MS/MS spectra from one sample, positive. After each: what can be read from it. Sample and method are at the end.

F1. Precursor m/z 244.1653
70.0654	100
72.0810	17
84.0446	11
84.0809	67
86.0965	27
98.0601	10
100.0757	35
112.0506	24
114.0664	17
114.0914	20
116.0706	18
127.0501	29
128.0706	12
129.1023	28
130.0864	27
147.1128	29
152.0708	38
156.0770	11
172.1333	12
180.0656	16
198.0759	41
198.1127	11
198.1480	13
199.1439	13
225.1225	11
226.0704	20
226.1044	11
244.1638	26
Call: C11H22N3O3+; most likely C11H21N3O3 as [M+H]+. No structure assigned. Likely class: Carboxylic acids and derivatives. It comes off at 25 s.
Annotated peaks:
70.0654 C4H8N+
72.0810 C4H10N+
84.0446 C4H6NO+
84.0809 C5H10N+
86.0965 C5H12N+
98.0601 C5H8NO+
100.0757 C5H10NO+
112.0506 C4H6N3O+
114.0664 C4H8N3O+
114.0914 C6H12NO+
116.0706 C5H10NO2+
127.0501 C5H7N2O2+
128.0706 C6H10NO2+
129.1023 C6H13N2O+
130.0864 C6H12NO2+
147.1128 C6H15N2O2+ (loss of C5H7NO)
152.0708 C8H10NO2+ (loss of C3H12N2O)
156.0770 C6H10N3O2+ (loss of C5H12O)
172.1333 C9H18NO2+ (loss of C2H4N2O)
198.1127 C10H16NO3+ (loss of CH6N2)
199.1439 C10H19N2O2+ (loss of CH3NO)
244.1638 C11H22N3O3+ (precursor)
Chance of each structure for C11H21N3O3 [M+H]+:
prolyllysine, NCCCCC(NC(=O)C1CCCN1)C(=O)O 8%
Lysylproline, NCCCCC(N)C(=O)N1CCCC1C(=O)O 6%
N6-Prolyl-Lysine, NC(CCCCNC(=O)C1CCCN1)C(=O)O 3%
something else 83%

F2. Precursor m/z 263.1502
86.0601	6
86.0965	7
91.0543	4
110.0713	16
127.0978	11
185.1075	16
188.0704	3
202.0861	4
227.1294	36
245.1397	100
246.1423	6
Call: Level 4: C13H18N4O2 | [M+H]+. It comes off at 62 s.
Annotated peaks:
86.0601 C4H8NO+
86.0965 C5H12N+
110.0713 C5H8N3+
127.0978 C5H11N4+
185.1075 C12H13N2+ (loss of CH6N2O2)
227.1294 C13H15N4+ (loss of 2 H2O)
245.1397 C13H17N4O+ (loss of H2O)

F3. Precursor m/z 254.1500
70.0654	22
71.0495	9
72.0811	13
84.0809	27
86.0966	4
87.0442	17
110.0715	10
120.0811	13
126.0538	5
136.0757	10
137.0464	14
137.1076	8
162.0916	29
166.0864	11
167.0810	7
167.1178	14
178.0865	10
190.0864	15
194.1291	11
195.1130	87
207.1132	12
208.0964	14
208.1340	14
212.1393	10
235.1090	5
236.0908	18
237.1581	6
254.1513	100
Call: Tentative composition C12H20N3O3+. Another ion of the same compound would help confirm this. It comes off at 33 s.
Annotated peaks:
70.0654 C4H8N+
71.0495 C4H7O+
72.0811 C4H10N+
84.0809 C5H10N+
86.0966 C5H12N+
87.0442 C4H7O2+
110.0715 C5H8N3+
120.0811 C8H10N+
136.0757 C8H10NO+
137.0464 C7H7NO2+•
137.1076 C8H13N2+
162.0916 C10H12NO+ (loss of C2H8N2O2)
166.0864 C9H12NO2+ (loss of C3H8N2O)
167.0810 C8H11N2O2+ (loss of C4H9NO)
167.1178 C9H15N2O+ (loss of C3H5NO2)
178.0865 C10H12NO2+ (loss of C2H8N2O)
190.0864 C11H12NO2+ (loss of CH8N2O)
194.1291 C10H16N3O+ (loss of C2H4O2)
195.1130 C10H15N2O2+ (loss of C2H5NO)
207.1132 C11H15N2O2+ (loss of CH5NO)
208.0964 C11H14NO3+ (loss of CH6N2)
212.1393 C10H18N3O2+ (loss of C2H2O)
254.1513 C12H20N3O3+ (precursor)

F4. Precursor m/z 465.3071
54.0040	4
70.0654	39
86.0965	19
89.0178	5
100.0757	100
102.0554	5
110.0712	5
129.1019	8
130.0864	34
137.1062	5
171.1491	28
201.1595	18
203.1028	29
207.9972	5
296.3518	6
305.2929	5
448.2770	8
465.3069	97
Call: C24H41N4O5+; most likely C24H40N4O5 as [M+H]+. No structure assigned. It comes off at 120 s.
Annotated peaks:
70.0654 C4H8N+
86.0965 C5H12N+
100.0757 C5H10NO+
102.0554 C4H8NO2+
110.0712 C5H8N3+
129.1019 C6H13N2O+
130.0864 C6H12NO2+
171.1491 C9H19N2O+
201.1595 C10H21N2O2+
203.1028 C8H15N2O4+
465.3069 C24H41N4O5+ (precursor)
Chance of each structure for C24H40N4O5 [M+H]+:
CC(=O)NCCCNCCCCN(CCCNC(=O)C(C)O)C(=O)CCc1ccc(O)cc1 (in silico) 11%
something else 89%

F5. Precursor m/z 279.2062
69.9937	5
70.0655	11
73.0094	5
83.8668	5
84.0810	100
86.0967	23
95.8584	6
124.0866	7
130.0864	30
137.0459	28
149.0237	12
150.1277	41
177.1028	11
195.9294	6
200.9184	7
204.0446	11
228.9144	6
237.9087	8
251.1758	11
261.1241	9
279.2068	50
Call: Composition C16H27N2O2+; not identified further. It comes off at 51 s.
Annotated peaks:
70.0655 C4H8N+
84.0810 C5H10N+
86.0967 C5H12N+
130.0864 C6H12NO2+
150.1277 C10H16N+
177.1028 C10H13N2O+
251.1758 C14H23N2O2+ (loss of C2H4)
279.2068 C16H27N2O2+ (precursor)

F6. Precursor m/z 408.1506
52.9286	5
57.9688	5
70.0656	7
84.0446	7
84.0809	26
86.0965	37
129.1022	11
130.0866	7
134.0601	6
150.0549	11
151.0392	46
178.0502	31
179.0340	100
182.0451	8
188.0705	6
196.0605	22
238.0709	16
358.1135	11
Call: Composition C16H26NO11+; not identified further. It comes off at 52 s.
Annotated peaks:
70.0656 C4H8N+
84.0446 C4H6NO+
84.0809 C5H10N+
86.0965 C5H12N+
130.0866 C6H12NO2+
134.0601 C8H8NO+
150.0549 C8H8NO2+
151.0392 C8H7O3+
178.0502 C9H8NO3+
179.0340 C9H7O4+
182.0451 C8H8NO4+
188.0705 C11H10NO2+
196.0605 C9H10NO4+
358.1135 C15H20NO9+ (loss of CH6O2)

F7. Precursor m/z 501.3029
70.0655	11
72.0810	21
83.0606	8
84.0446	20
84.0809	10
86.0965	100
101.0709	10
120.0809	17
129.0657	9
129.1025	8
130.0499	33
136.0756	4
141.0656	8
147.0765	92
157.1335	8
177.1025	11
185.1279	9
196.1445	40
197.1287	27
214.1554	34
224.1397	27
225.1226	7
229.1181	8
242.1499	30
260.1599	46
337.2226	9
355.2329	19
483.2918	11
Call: C22H41N6O7+; most likely C22H40N6O7 as [M+H]+. No structure assigned. It comes off at 135 s.
Annotated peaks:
70.0655 C4H8N+
72.0810 C4H10N+
83.0606 C4H7N2+
84.0446 C4H6NO+
84.0809 C5H10N+
86.0965 C5H12N+
101.0709 C4H9N2O+
120.0809 C8H10N+
129.0657 C5H9N2O2+
129.1025 C6H13N2O+
130.0499 C5H8NO3+
136.0756 C8H10NO+
141.0656 C6H9N2O2+
147.0765 C5H11N2O3+
157.1335 C8H17N2O+
177.1025 C10H13N2O+
185.1279 C9H17N2O2+
196.1445 C10H18N3O+
197.1287 C10H17N2O2+
214.1554 C10H20N3O2+
224.1397 C11H18N3O2+
229.1181 C10H17N2O4+
242.1499 C11H20N3O3+
260.1599 C11H22N3O4+
355.2329 C17H31N4O4+
483.2918 C22H39N6O6+ (loss of H2O)
Chance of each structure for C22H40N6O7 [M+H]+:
CC(C)CC(NC(=O)C(N)CCC(N)=O)C(=O)NC(CC(C)C)C(=O)NC(CCC(N)=O)C(=O)O (in silico) 11%
CCC(C)C(NC(=O)C(N)CCC(N)=O)C(=O)NC(CC(C)C)C(=O)NC(CCC(N)=O)C(=O)O (in silico) 4%
something else 85%

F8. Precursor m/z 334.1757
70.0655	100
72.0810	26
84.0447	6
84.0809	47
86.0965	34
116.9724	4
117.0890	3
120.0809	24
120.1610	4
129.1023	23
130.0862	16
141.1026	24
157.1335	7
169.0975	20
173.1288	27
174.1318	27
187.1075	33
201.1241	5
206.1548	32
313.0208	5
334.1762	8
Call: C17H24N3O4+; most likely C17H23N3O4 as [M+H]+. No structure assigned. It comes off at 123 s.
Annotated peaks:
70.0655 C4H8N+
72.0810 C4H10N+
84.0447 C4H6NO+
84.0809 C5H10N+
86.0965 C5H12N+
120.0809 C8H10N+
129.1023 C6H13N2O+
130.0862 C6H12NO2+
141.1026 C7H13N2O+
157.1335 C8H17N2O+
169.0975 C8H13N2O2+
173.1288 C8H17N2O2+
187.1075 C8H15N2O3+
201.1241 C9H17N2O3+
206.1548 C13H20NO+
334.1762 C17H24N3O4+ (precursor)
Chance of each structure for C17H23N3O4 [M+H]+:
Pro-Ala-Phe, CC(NC(=O)C1CCCN1)C(=O)NC(Cc1ccccc1)C(=O)O 45%
Ala-Pro-Phe, CC(N)C(=O)N1CCCC1C(=O)NC(Cc1ccccc1)C(=O)O 11%
Ala-Phe-Pro, CC(N)C(=O)NC(Cc1ccccc1)C(=O)N1CCCC1C(=O)O 3%
something else 41%

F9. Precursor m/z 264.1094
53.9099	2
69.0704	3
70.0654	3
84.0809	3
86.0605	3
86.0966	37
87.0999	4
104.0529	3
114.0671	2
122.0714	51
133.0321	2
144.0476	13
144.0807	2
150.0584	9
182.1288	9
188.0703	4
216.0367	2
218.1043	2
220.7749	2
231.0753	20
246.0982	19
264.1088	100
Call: Ion C11H14N5O3+; neutral C11H13N5O3, RDBE 8; structure open. It comes off at 58 s.
Annotated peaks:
69.0704 C5H9+
70.0654 C4H8N+
84.0809 C5H10N+
86.0605 C4H8NO+
114.0671 C4H8N3O+
122.0714 C6H8N3+
218.1043 C10H12N5O+ (loss of CH2O2)
231.0753 C10H9N5O2+•
246.0982 C11H12N5O2+ (loss of H2O)
264.1088 C11H14N5O3+ (precursor)

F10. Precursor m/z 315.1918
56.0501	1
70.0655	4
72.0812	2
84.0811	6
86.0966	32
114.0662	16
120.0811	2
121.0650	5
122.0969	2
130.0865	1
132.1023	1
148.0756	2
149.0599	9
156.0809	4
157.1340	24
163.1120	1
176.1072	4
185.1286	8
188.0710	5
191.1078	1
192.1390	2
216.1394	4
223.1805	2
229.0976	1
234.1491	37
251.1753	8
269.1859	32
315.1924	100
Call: Tentative composition C15H27N2O5+. It comes off at 155 s.
Annotated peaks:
70.0655 C4H8N+
72.0812 C4H10N+
84.0811 C5H10N+
86.0966 C5H12N+
120.0811 C8H10N+
121.0650 C8H9O+
122.0969 C8H12N+
148.0756 C9H10NO+
149.0599 C9H9O2+
156.0809 C11H10N+
157.1340 C8H17N2O+
185.1286 C9H17N2O2+
192.1390 C12H18NO+
216.1394 C14H18NO+ (loss of CH9NO4)
223.1805 C13H23N2O+ (loss of C2H4O4)
234.1491 C14H20NO2+ (loss of CH7NO3)
251.1753 C14H23N2O2+ (loss of CH2O2 + H2O)
269.1859 C14H25N2O3+ (loss of CH2O2)
315.1924 C15H27N2O5+ (precursor)

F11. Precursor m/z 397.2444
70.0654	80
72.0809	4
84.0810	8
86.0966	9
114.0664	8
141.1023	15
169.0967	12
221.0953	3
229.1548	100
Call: C19H33N4O5+; most likely C19H32N4O5 as [M+H]+. No structure assigned. Likely class: Polypeptides. It comes off at 124 s.
Annotated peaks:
70.0654 C4H8N+
72.0809 C4H10N+
84.0810 C5H10N+
86.0966 C5H12N+
114.0664 C4H8N3O+
141.1023 C7H13N2O+
169.0967 C8H13N2O2+
229.1548 C11H21N2O3+
Chance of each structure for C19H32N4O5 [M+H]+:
CCC(C)C(NC(=O)C1CCCN1C(=O)C(C)NC(=O)C1CCCN1)C(=O)O (in silico) 9%
CC(C)CC(NC(=O)C1CCCN1C(=O)C(C)NC(=O)C1CCCN1)C(=O)O (in silico) 3%
something else 88%

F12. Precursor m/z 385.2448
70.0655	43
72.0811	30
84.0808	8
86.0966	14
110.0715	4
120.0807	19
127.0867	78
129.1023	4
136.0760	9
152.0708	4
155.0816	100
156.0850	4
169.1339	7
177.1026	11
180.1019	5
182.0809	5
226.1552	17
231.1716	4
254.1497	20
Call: C18H33N4O5+; most likely C18H32N4O5 as [M+H]+. No structure assigned. Likely class: Polypeptides. It comes off at 148 s.
Annotated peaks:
70.0655 C4H8N+
72.0811 C4H10N+
84.0808 C5H10N+
86.0966 C5H12N+
120.0807 C8H10N+
127.0867 C6H11N2O+
136.0760 C8H10NO+
155.0816 C7H11N2O2+
169.1339 C9H17N2O+
177.1026 C10H13N2O+
180.1019 C10H14NO2+
182.0809 C9H12NO3+
226.1552 C11H20N3O2+
254.1497 C12H20N3O3+
Chance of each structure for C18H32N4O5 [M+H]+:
CC(C)CC(NC(=O)C(NC(=O)CNC(=O)C1CCCN1)C(C)C)C(=O)O (in silico) 10%
CCC(C)C(NC(=O)C(NC(=O)CNC(=O)C1CCCN1)C(C)C)C(=O)O (in silico) 7%
something else 83%

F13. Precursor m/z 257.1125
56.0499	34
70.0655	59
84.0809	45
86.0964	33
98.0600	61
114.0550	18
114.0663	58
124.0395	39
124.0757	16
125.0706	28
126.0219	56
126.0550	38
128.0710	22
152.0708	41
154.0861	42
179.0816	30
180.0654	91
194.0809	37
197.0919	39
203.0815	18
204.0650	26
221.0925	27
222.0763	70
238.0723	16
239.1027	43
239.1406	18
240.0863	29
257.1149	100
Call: Not annotated. It comes off at 26 s.

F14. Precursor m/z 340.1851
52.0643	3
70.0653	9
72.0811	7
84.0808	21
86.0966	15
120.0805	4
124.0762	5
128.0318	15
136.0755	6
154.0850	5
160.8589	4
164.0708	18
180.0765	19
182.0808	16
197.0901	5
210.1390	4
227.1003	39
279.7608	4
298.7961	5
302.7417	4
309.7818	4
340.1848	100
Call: C14H27N3NaO5+; most likely C14H27N3O5 as [M+Na]+. No structure assigned. It comes off at 121 s.
Annotated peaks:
70.0653 C4H8N+
72.0811 C4H10N+
84.0808 C5H10N+
86.0966 C5H12N+
120.0805 C8H10N+
124.0762 C7H10NO+
128.0318 C3H7NNaO3+
136.0755 C8H10NO+
164.0708 C9H10NO2+
180.0765 C8H10N3O2+
182.0808 C9H12NO3+
197.0901 C7H14N2NaO3+
227.1003 C8H16N2NaO4+
340.1848 C14H27N3NaO5+ (precursor)

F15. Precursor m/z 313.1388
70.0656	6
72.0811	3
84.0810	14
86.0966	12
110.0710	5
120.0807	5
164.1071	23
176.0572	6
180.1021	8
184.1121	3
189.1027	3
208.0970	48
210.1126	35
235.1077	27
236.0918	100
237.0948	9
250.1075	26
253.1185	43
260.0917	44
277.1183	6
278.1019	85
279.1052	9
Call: Composition C14H21N2O6+; not identified further. It comes off at 137 s.
Annotated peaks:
70.0656 C4H8N+
84.0810 C5H10N+
86.0966 C5H12N+
120.0807 C8H10N+
164.1071 C10H14NO+
180.1021 C10H14NO2+
208.0970 C11H14NO3+
210.1126 C11H16NO3+
235.1077 C12H15N2O3+ (loss of C2H6O3)
236.0918 C12H14NO4+ (loss of C2H7NO2)
250.1075 C13H16NO4+ (loss of CH5NO2)
253.1185 C12H17N2O4+ (loss of C2H4O2)
260.0917 C14H14NO4+ (loss of 2 H2O + NH3)
277.1183 C14H17N2O4+ (loss of 2 H2O)
278.1019 C14H16NO5+ (loss of H2O + NH3)

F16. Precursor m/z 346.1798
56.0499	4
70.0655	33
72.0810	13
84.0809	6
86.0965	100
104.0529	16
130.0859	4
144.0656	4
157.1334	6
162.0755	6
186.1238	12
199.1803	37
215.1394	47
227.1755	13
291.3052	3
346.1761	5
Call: C15H28N3O4S+; most likely C15H27N3O4S as [M+H]+. No structure assigned. It comes off at 113 s.
Annotated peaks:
70.0655 C4H8N+
72.0810 C4H10N+
84.0809 C5H10N+
86.0965 C5H12N+
104.0529 C4H10NS+
130.0859 C6H12NO2+
144.0656 C6H10NO3+
157.1334 C8H17N2O+
162.0755 C6H12NO4+
186.1238 C8H16N3O2+
199.1803 C11H23N2O+
215.1394 C10H19N2O3+
227.1755 C12H23N2O2+
346.1761 C15H28N3O4S+ (precursor)
Chance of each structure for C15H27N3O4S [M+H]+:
Met-Pro-Val, CSCCC(N)C(=O)N1CCCC1C(=O)NC(C(=O)O)C(C)C 32%
something else 68%

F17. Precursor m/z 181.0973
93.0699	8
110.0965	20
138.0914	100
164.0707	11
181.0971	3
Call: Composition C9H13N2O2+; not identified further. It comes off at 36 s.
Annotated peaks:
93.0699 C7H9+ (loss of C2H4N2O2)
110.0965 C7H12N+ (loss of C2HNO2)
138.0914 C8H12NO+ (loss of HNCO)
164.0707 C9H10NO2+ (loss of NH3)
181.0971 C9H13N2O2+ (precursor)

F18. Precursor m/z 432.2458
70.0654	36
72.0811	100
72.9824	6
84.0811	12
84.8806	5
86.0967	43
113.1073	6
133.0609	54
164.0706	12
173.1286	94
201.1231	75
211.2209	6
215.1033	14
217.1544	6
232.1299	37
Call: C18H34N5O7+; most likely C18H33N5O7 as [M+H]+. No structure assigned. It comes off at 63 s.
Annotated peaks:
70.0654 C4H8N+
72.0811 C4H10N+
84.0811 C5H10N+
86.0967 C5H12N+
113.1073 C6H13N2+
133.0609 C4H9N2O3+
164.0706 C9H10NO2+
173.1286 C8H17N2O2+
201.1231 C9H17N2O3+
215.1033 C9H15N2O4+
217.1544 C10H21N2O3+
232.1299 C9H18N3O4+

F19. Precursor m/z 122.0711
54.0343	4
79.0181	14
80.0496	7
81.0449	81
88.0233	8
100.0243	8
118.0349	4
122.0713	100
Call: Composition C6H8N3+; not identified further. It comes off at 14 s.
Annotated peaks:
54.0343 C3H4N+ (loss of C3H4N2)
80.0496 C5H6N+ (loss of CH2N2)
81.0449 C4H5N2+ (loss of C2H3N)
122.0713 C6H8N3+ (precursor)

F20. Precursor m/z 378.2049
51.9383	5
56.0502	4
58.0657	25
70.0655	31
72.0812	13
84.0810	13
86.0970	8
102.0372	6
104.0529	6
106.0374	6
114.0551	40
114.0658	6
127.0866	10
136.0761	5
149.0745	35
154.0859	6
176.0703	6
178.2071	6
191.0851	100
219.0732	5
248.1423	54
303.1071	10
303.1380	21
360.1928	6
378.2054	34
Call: C16H32N3O5S+; most likely C16H31N3O5S as [M+H]+. No structure assigned. It comes off at 56 s.
Annotated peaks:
56.0502 C3H6N+
58.0657 C3H8N+
70.0655 C4H8N+
72.0812 C4H10N+
84.0810 C5H10N+
86.0970 C5H12N+
102.0372 C4H8NS+
104.0529 C4H10NS+
114.0551 C5H8NO2+
114.0658 C4H8N3O+
127.0866 C6H11N2O+
136.0761 C8H10NO+
149.0745 C5H13N2OS+
154.0859 C8H12NO2+
176.0703 C10H10NO2+
248.1423 C10H22N3O2S+
303.1380 C13H23N2O4S+ (loss of C3H9NO)
378.2054 C16H32N3O5S+ (precursor)

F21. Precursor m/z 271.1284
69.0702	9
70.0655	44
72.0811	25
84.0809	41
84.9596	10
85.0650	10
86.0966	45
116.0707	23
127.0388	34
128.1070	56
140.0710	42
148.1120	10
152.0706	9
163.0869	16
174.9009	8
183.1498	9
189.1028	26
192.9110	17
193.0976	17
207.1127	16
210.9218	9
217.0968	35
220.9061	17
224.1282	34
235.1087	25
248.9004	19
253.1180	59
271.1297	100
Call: Tentative composition C12H19N2O5+. It comes off at 38 s.
Annotated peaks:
69.0702 C5H9+
70.0655 C4H8N+
72.0811 C4H10N+
84.0809 C5H10N+
85.0650 C5H9O+
86.0966 C5H12N+
116.0707 C5H10NO2+
127.0388 C6H7O3+
128.1070 C7H14NO+
140.0710 C7H10NO2+
148.1120 C10H14N+
152.0706 C8H10NO2+
163.0869 C9H11N2O+
183.1498 C10H19N2O+ (loss of C2O4)
189.1028 C11H13N2O+ (loss of CH6O4)
193.0976 C10H13N2O2+ (loss of C2H6O3)
207.1127 C11H15N2O2+ (loss of CH2O2 + H2O)
217.0968 C12H13N2O2+ (loss of 3 H2O)
235.1087 C12H15N2O3+ (loss of 2 H2O)
253.1180 C12H17N2O4+ (loss of H2O)
271.1297 C12H19N2O5+ (precursor)

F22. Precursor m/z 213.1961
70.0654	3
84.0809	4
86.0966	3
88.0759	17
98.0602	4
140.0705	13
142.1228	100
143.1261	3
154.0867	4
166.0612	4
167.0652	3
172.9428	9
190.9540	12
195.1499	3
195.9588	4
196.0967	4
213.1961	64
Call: Composition C12H25N2O+; not identified further. It comes off at 60 s.
Annotated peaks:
84.0809 C5H10N+
88.0759 C4H10NO+
142.1228 C8H16NO+ (loss of C4H9N)
213.1961 C12H25N2O+ (precursor)
